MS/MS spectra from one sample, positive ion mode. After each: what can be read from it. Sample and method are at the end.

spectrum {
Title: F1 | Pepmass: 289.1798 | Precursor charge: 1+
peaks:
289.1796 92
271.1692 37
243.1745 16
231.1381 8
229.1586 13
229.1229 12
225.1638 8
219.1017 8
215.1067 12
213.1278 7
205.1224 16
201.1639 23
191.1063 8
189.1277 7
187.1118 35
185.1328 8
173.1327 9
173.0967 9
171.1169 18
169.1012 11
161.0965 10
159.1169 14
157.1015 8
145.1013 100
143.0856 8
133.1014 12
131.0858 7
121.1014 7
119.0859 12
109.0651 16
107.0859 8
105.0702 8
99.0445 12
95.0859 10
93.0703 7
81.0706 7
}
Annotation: Ion formula C18H25O3+; adduct and structure open. Estimated probability 1.00. Retention time: 9.8 min.
Fragment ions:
  289.1796: C18H25O3+ (precursor)
  271.1692: C18H23O2+ (loss of H2O)
  243.1745: C17H23O+ (loss of CH2O2)
  231.1381: C15H19O2+ (loss of C3H6O)
  229.1586: C16H21O+ (loss of C2H4O2)
  229.1229: C15H17O2+ (loss of C3H8O)
  225.1638: C17H21+ (loss of CH2O2 + H2O)
  219.1017: C13H15O3+ (loss of C5H10)
  215.1067: C14H15O2+ (loss of C4H10O)
  213.1278: C15H17O+ (loss of C3H8O2)
  205.1224: C13H17O2+ (loss of C5H8O)
  201.1639: C15H21+ (loss of C3H4O3)
  189.1277: C13H17O+ (loss of C5H8O2)
  187.1118: C13H15O+ (loss of C5H10O2)
  185.1328: C14H17+ (loss of C4H8O3)
  173.1327: C13H17+ (loss of C5H8O3)
  173.0967: C12H13O+ (loss of C6H12O2)
  171.1169: C13H15+ (loss of C5H10O3)
  169.1012: C13H13+ (loss of C5H12O3)
  161.0965: C11H13O+ (loss of C7H12O2)
  159.1169: C12H15+ (loss of C6H10O3)
  157.1015: C12H13+ (loss of C6H12O3)
  143.0856: C11H11+ (loss of C7H14O3)
  131.0858: C10H11+ (loss of C8H14O3)
  119.0859: C9H11+ (loss of C9H14O3)
  109.0651: C7H9O+ (loss of C11H16O2)
  107.0859: C8H11+ (loss of C10H14O3)
  105.0702: C8H9+ (loss of C10H16O3)
  99.0445: C5H7O2+ (loss of C13H18O)
  95.0859: C7H11+ (loss of C11H14O3)
  93.0703: C7H9+ (loss of C11H16O3)
  81.0706: C6H9+

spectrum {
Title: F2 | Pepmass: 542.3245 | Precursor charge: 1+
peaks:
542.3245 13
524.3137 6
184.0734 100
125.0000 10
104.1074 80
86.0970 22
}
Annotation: Level 3: LPC 20:5 | C28H48NO7P | [M+H]+. The chain is known only by its carbons and double bonds. Retention time: 9.8 min.
Fragment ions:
  542.3245: C28H49NO7P+ (precursor)
  524.3137: C28H47NO6P+ (loss of H2O)
  184.0734: C5H15NO4P+
  125.0000: C2H6O4P+
  104.1074: C5H14NO+
  86.0970: C5H12N+

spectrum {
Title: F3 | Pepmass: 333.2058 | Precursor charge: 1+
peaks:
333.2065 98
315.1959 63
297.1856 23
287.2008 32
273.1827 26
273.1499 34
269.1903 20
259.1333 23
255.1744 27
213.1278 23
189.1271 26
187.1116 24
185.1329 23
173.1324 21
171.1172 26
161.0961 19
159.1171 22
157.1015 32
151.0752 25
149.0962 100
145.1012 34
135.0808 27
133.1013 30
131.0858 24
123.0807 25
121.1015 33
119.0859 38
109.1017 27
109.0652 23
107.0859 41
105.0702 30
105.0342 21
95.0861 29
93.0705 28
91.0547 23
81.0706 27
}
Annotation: Ion formula C20H29O4+; adduct and structure open. Estimated probability 1.00. Retention time: 9.8 min.
Fragment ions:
  333.2065: C20H29O4+ (precursor)
  315.1959: C20H27O3+ (loss of H2O)
  297.1856: C20H25O2+ (loss of 2 H2O)
  287.2008: C19H27O2+ (loss of CH2O2)
  273.1499: C17H21O3+ (loss of C3H8O)
  269.1903: C19H25O+ (loss of CH2O2 + H2O)
  259.1333: C16H19O3+ (loss of C4H10O)
  255.1744: C18H23O+ (loss of C2H6O3)
  213.1278: C15H17O+ (loss of C5H12O3)
  189.1271: C13H17O+ (loss of C7H12O3)
  187.1116: C13H15O+ (loss of C7H14O3)
  185.1329: C14H17+ (loss of C6H12O4)
  173.1324: C13H17+ (loss of C7H12O4)
  171.1172: C13H15+ (loss of C7H14O4)
  161.0961: C11H13O+ (loss of C9H16O3)
  159.1171: C12H15+ (loss of C8H14O4)
  157.1015: C12H13+ (loss of C8H16O4)
  151.0752: C9H11O2+ (loss of C11H18O2)
  149.0962: C10H13O+ (loss of C10H16O3)
  135.0808: C9H11O+ (loss of C11H18O3)
  131.0858: C10H11+
  123.0807: C8H11O+
  119.0859: C9H11+
  109.1017: C8H13+
  109.0652: C7H9O+
  107.0859: C8H11+
  105.0702: C8H9+
  105.0342: C7H5O+
  95.0861: C7H11+
  93.0705: C7H9+
  91.0547: C7H7+
  81.0706: C6H9+

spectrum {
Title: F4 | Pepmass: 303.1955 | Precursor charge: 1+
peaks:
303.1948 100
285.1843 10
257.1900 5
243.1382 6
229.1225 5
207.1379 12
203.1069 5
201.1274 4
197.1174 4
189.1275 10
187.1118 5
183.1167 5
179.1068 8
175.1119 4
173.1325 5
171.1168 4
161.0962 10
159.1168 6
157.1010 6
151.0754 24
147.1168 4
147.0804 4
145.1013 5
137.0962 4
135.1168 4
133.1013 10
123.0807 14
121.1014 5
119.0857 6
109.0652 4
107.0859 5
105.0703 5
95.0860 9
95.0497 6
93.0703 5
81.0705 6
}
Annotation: Ion formula C19H27O3+; adduct and structure open. Estimated probability 1.00. Retention time: 9.9 min.
Fragment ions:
  303.1948: C19H27O3+ (precursor)
  257.1900: C18H25O+ (loss of CH2O2)
  243.1382: C16H19O2+ (loss of C3H8O)
  229.1225: C15H17O2+ (loss of C4H10O)
  207.1379: C13H19O2+ (loss of C6H8O)
  203.1069: C13H15O2+ (loss of C6H12O)
  201.1274: C14H17O+ (loss of C5H10O2)
  197.1174: C11H17O3+ (loss of C8H10)
  189.1275: C13H17O+ (loss of C6H10O2)
  187.1118: C13H15O+ (loss of C6H12O2)
  183.1167: C14H15+ (loss of C5H12O3)
  179.1068: C11H15O2+ (loss of C8H12O)
  175.1119: C12H15O+ (loss of C7H12O2)
  173.1325: C13H17+ (loss of C6H10O3)
  171.1168: C13H15+ (loss of C6H12O3)
  161.0962: C11H13O+ (loss of C8H14O2)
  159.1168: C12H15+ (loss of C7H12O3)
  157.1010: C12H13+ (loss of C7H14O3)
  151.0754: C9H11O2+ (loss of C10H16O)
  147.1168: C11H15+ (loss of C8H12O3)
  147.0804: C10H11O+ (loss of C9H16O2)
  137.0962: C9H13O+ (loss of C10H14O2)
  135.1168: C10H15+ (loss of C9H12O3)
  123.0807: C8H11O+ (loss of C11H16O2)
  119.0857: C9H11+ (loss of C10H16O3)
  109.0652: C7H9O+ (loss of C12H18O2)
  107.0859: C8H11+ (loss of C11H16O3)
  105.0703: C8H9+ (loss of C11H18O3)
  95.0860: C7H11+
  95.0497: C6H7O+
  93.0703: C7H9+
  81.0705: C6H9+

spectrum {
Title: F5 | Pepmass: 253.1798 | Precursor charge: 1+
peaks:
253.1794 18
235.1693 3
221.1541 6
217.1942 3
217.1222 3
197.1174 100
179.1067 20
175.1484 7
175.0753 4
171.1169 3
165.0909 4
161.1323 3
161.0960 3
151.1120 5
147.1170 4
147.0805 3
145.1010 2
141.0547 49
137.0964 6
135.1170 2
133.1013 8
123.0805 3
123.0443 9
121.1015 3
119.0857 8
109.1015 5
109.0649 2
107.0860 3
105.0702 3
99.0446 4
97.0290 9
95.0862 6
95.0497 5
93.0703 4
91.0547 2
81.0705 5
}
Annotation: Ion formula C15H25O3+; adduct and structure open. May be an in-source fragment. Estimated probability 1.00. Retention time: 9.9 min.
Fragment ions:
  253.1794: C15H25O3+ (precursor)
  221.1541: C14H21O2+ (loss of CH4O)
  197.1174: C11H17O3+ (loss of C4H8)
  179.1067: C11H15O2+ (loss of C4H10O)
  175.1484: C13H19+ (loss of C2H6O3)
  151.1120: C10H15O+ (loss of C5H10O2)
  141.0547: C7H9O3+ (loss of C8H16)
  137.0964: C9H13O+ (loss of C6H12O2)
  123.0443: C7H7O2+ (loss of C8H18O)
  119.0857: C9H11+ (loss of C6H14O3)
  109.1015: C8H13+ (loss of C7H12O3)
  99.0446: C5H7O2+ (loss of C10H18O)
  97.0290: C5H5O2+ (loss of C10H20O)
  95.0862: C7H11+ (loss of C8H14O3)
  95.0497: C6H7O+ (loss of C9H18O2)
  93.0703: C7H9+ (loss of C8H16O3)
  81.0705: C6H9+ (loss of C9H16O3)

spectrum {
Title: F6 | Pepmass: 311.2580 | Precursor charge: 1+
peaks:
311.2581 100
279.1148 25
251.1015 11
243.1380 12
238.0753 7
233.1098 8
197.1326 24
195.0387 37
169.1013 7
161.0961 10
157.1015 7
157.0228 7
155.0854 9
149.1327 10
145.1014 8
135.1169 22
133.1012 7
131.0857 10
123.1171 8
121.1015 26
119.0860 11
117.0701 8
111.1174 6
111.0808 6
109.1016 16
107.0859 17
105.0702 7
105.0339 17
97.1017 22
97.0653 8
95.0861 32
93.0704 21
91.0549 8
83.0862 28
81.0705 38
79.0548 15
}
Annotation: Ion formula C19H35O3+; adduct and structure open. Estimated probability 0.99. Retention time: 9.9 min.
Fragment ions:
  311.2581: C19H35O3+ (precursor)
  161.0961: C11H13O+ (loss of C8H22O2)
  157.1015: C12H13+ (loss of C7H22O3)
  149.1327: C11H17+ (loss of C8H18O3)
  135.1169: C10H15+ (loss of C9H20O3)
  131.0857: C10H11+ (loss of C9H24O3)
  123.1171: C9H15+ (loss of C10H20O3)
  119.0860: C9H11+ (loss of C10H24O3)
  117.0701: C9H9+ (loss of C10H26O3)
  111.1174: C8H15+
  111.0808: C7H11O+
  109.1016: C8H13+
  107.0859: C8H11+
  105.0702: C8H9+
  105.0339: C7H5O+
  97.1017: C7H13+
  97.0653: C6H9O+
  95.0861: C7H11+
  93.0704: C7H9+
  91.0549: C7H7+
  83.0862: C6H11+
  81.0705: C6H9+
  79.0548: C6H7+

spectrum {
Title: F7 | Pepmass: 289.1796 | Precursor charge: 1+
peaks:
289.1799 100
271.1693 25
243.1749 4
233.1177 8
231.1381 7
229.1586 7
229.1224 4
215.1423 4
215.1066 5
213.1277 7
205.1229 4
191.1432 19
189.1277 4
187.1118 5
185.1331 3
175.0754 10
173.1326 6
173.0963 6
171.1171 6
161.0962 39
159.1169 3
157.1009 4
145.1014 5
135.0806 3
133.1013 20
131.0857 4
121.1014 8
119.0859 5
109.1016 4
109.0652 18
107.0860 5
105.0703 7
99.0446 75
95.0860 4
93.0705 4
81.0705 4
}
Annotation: Ion formula C18H25O3+; adduct and structure open. Estimated probability 1.00. Retention time: 10.0 min.
Fragment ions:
  289.1799: C18H25O3+ (precursor)
  271.1693: C18H23O2+ (loss of H2O)
  243.1749: C17H23O+ (loss of CH2O2)
  233.1177: C14H17O3+ (loss of C4H8)
  231.1381: C15H19O2+ (loss of C3H6O)
  229.1586: C16H21O+ (loss of C2H4O2)
  229.1224: C15H17O2+ (loss of C3H8O)
  215.1066: C14H15O2+ (loss of C4H10O)
  213.1277: C15H17O+ (loss of C3H8O2)
  205.1229: C13H17O2+ (loss of C5H8O)
  191.1432: C13H19O+ (loss of C5H6O2)
  189.1277: C13H17O+ (loss of C5H8O2)
  187.1118: C13H15O+ (loss of C5H10O2)
  185.1331: C14H17+ (loss of C4H8O3)
  175.0754: C11H11O2+ (loss of C7H14O)
  173.1326: C13H17+ (loss of C5H8O3)
  173.0963: C12H13O+ (loss of C6H12O2)
  171.1171: C13H15+ (loss of C5H10O3)
  161.0962: C11H13O+ (loss of C7H12O2)
  159.1169: C12H15+ (loss of C6H10O3)
  157.1009: C12H13+ (loss of C6H12O3)
  135.0806: C9H11O+ (loss of C9H14O2)
  131.0857: C10H11+ (loss of C8H14O3)
  119.0859: C9H11+ (loss of C9H14O3)
  109.1016: C8H13+ (loss of C10H12O3)
  109.0652: C7H9O+ (loss of C11H16O2)
  107.0860: C8H11+ (loss of C10H14O3)
  105.0703: C8H9+ (loss of C10H16O3)
  99.0446: C5H7O2+ (loss of C13H18O)
  95.0860: C7H11+ (loss of C11H14O3)
  93.0705: C7H9+ (loss of C11H16O3)
  81.0705: C6H9+

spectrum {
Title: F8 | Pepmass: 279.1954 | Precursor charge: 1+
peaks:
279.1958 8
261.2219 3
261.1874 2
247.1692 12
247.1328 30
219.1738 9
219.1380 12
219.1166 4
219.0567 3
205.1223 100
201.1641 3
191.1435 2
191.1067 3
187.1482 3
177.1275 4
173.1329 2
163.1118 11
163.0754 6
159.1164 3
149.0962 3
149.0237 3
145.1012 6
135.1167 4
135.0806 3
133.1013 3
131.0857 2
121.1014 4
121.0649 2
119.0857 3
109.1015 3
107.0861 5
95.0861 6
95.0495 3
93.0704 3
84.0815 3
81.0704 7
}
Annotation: Ion formula C17H27O3+; adduct and structure open. Estimated probability 1.00. Retention time: 10.2 min.
Fragment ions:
  279.1958: C17H27O3+ (precursor)
  219.1380: C14H19O2+ (loss of C3H8O)
  205.1223: C13H17O2+ (loss of C4H10O)
  177.1275: C12H17O+ (loss of C5H10O2)
  163.1118: C11H15O+ (loss of C6H12O2)
  163.0754: C10H11O2+ (loss of C7H16O)
  107.0861: C8H11+ (loss of C9H16O3)
  95.0861: C7H11+ (loss of C10H16O3)
  81.0704: C6H9+ (loss of C11H18O3)

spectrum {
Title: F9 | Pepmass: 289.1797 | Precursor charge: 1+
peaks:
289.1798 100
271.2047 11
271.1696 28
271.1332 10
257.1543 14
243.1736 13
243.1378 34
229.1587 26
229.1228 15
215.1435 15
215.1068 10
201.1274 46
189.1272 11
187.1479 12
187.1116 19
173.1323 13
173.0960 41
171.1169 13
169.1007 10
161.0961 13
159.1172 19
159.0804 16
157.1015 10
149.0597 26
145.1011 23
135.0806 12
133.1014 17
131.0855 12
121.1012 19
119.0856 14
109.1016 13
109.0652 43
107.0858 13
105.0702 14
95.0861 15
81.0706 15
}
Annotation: Ion formula C18H25O3+; adduct and structure open. Estimated probability 0.99. Retention time: 10.2 min.
Fragment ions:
  289.1798: C18H25O3+ (precursor)
  271.1696: C18H23O2+ (loss of H2O)
  257.1543: C17H21O2+ (loss of CH4O)
  229.1587: C16H21O+ (loss of C2H4O2)
  229.1228: C15H17O2+ (loss of C3H8O)
  215.1435: C15H19O+ (loss of C3H6O2)
  215.1068: C14H15O2+ (loss of C4H10O)
  201.1274: C14H17O+ (loss of C4H8O2)
  189.1272: C13H17O+ (loss of C5H8O2)
  187.1479: C14H19+ (loss of C4H6O3)
  187.1116: C13H15O+ (loss of C5H10O2)
  173.1323: C13H17+ (loss of C5H8O3)
  173.0960: C12H13O+ (loss of C6H12O2)
  171.1169: C13H15+ (loss of C5H10O3)
  161.0961: C11H13O+ (loss of C7H12O2)
  159.1172: C12H15+ (loss of C6H10O3)
  159.0804: C11H11O+ (loss of C7H14O2)
  157.1015: C12H13+ (loss of C6H12O3)
  149.0597: C9H9O2+ (loss of C9H16O)
  135.0806: C9H11O+ (loss of C9H14O2)
  131.0855: C10H11+ (loss of C8H14O3)
  119.0856: C9H11+ (loss of C9H14O3)
  109.1016: C8H13+ (loss of C10H12O3)
  109.0652: C7H9O+ (loss of C11H16O2)
  107.0858: C8H11+ (loss of C10H14O3)
  105.0702: C8H9+ (loss of C10H16O3)
  95.0861: C7H11+ (loss of C11H14O3)
  81.0706: C6H9+

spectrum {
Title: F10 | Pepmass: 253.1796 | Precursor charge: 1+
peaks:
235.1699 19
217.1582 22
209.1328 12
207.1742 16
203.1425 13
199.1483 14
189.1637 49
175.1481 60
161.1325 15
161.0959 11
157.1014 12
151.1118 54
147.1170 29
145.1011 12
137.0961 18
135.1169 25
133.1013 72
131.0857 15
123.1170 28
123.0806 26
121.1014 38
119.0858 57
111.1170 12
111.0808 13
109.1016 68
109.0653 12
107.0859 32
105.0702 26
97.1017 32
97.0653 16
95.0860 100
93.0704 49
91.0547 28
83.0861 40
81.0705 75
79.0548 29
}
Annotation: Ion formula C15H25O3+; adduct and structure open. Estimated probability 1.00. Retention time: 10.2 min.
Fragment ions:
  235.1699: C15H23O2+ (loss of H2O)
  207.1742: C14H23O+ (loss of CH2O2)
  199.1483: C15H19+ (loss of 3 H2O)
  189.1637: C14H21+ (loss of CH2O2 + H2O)
  175.1481: C13H19+ (loss of C2H6O3)
  161.1325: C12H17+ (loss of C3H8O3)
  157.1014: C12H13+ (loss of C3H12O3)
  151.1118: C10H15O+ (loss of C5H10O2)
  147.1170: C11H15+ (loss of C4H10O3)
  137.0961: C9H13O+ (loss of C6H12O2)
  135.1169: C10H15+ (loss of C5H10O3)
  131.0857: C10H11+ (loss of C5H14O3)
  123.1170: C9H15+ (loss of C6H10O3)
  123.0806: C8H11O+ (loss of C7H14O2)
  119.0858: C9H11+ (loss of C6H14O3)
  111.1170: C8H15+ (loss of C7H10O3)
  111.0808: C7H11O+ (loss of C8H14O2)
  109.1016: C8H13+ (loss of C7H12O3)
  109.0653: C7H9O+ (loss of C8H16O2)
  107.0859: C8H11+ (loss of C7H14O3)
  105.0702: C8H9+ (loss of C7H16O3)
  97.1017: C7H13+ (loss of C8H12O3)
  97.0653: C6H9O+ (loss of C9H16O2)
  95.0860: C7H11+ (loss of C8H14O3)
  93.0704: C7H9+ (loss of C8H16O3)
  91.0547: C7H7+ (loss of C8H18O3)
  83.0861: C6H11+ (loss of C9H14O3)
  81.0705: C6H9+ (loss of C9H16O3)
  79.0548: C6H7+ (loss of C9H18O3)

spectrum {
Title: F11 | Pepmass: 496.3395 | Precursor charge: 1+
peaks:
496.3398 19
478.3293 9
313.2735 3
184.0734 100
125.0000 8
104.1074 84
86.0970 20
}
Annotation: Fragments are those of a lysophosphatidylcholine. Mass fits LPC 16:0, C24H50NO7P, as [M+H]+. Retention time: 10.2 min.
Fragment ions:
  496.3398: C24H51NO7P+ (precursor)
  478.3293: C24H49NO6P+ (loss of H2O)
  184.0734: C5H15NO4P+
  125.0000: C2H6O4P+
  104.1074: C5H14NO+
  86.0970: C5H12N+

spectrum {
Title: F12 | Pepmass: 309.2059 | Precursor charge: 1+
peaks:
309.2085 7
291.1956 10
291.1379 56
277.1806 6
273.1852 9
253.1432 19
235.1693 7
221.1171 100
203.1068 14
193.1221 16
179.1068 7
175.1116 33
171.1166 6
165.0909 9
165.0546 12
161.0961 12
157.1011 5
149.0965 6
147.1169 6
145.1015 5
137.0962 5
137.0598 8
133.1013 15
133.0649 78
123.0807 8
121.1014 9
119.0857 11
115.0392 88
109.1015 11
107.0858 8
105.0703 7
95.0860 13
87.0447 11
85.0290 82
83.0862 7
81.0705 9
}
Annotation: Ion formula C18H29O4+; adduct and structure open. Estimated probability 1.00. Retention time: 10.3 min.
Fragment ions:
  309.2085: C18H29O4+ (precursor)
  291.1956: C18H27O3+ (loss of H2O)
  277.1806: C17H25O3+ (loss of CH4O)
  273.1852: C18H25O2+ (loss of 2 H2O)
  235.1693: C15H23O2+ (loss of C3H6O2)
  221.1171: C13H17O3+ (loss of C5H12O)
  193.1221: C12H17O2+ (loss of C6H12O2)
  179.1068: C11H15O2+ (loss of C7H14O2)
  175.1116: C12H15O+ (loss of C6H14O3)
  165.0909: C10H13O2+ (loss of C8H16O2)
  165.0546: C9H9O3+ (loss of C9H20O)
  161.0961: C11H13O+ (loss of C7H16O3)
  157.1011: C12H13+ (loss of C6H16O4)
  149.0965: C10H13O+ (loss of C8H16O3)
  147.1169: C11H15+ (loss of C7H14O4)
  137.0962: C9H13O+ (loss of C9H16O3)
  137.0598: C8H9O2+ (loss of C10H20O2)
  133.0649: C9H9O+ (loss of C9H20O3)
  123.0807: C8H11O+ (loss of C10H18O3)
  119.0857: C9H11+ (loss of C9H18O4)
  115.0392: C5H7O3+ (loss of C13H22O)
  109.1015: C8H13+
  107.0858: C8H11+
  105.0703: C8H9+
  95.0860: C7H11+
  87.0447: C4H7O2+
  85.0290: C4H5O2+
  83.0862: C6H11+
  81.0705: C6H9+

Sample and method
Source given for the study: environmental samples
Mass spectrometer: Q Exactive
Preparation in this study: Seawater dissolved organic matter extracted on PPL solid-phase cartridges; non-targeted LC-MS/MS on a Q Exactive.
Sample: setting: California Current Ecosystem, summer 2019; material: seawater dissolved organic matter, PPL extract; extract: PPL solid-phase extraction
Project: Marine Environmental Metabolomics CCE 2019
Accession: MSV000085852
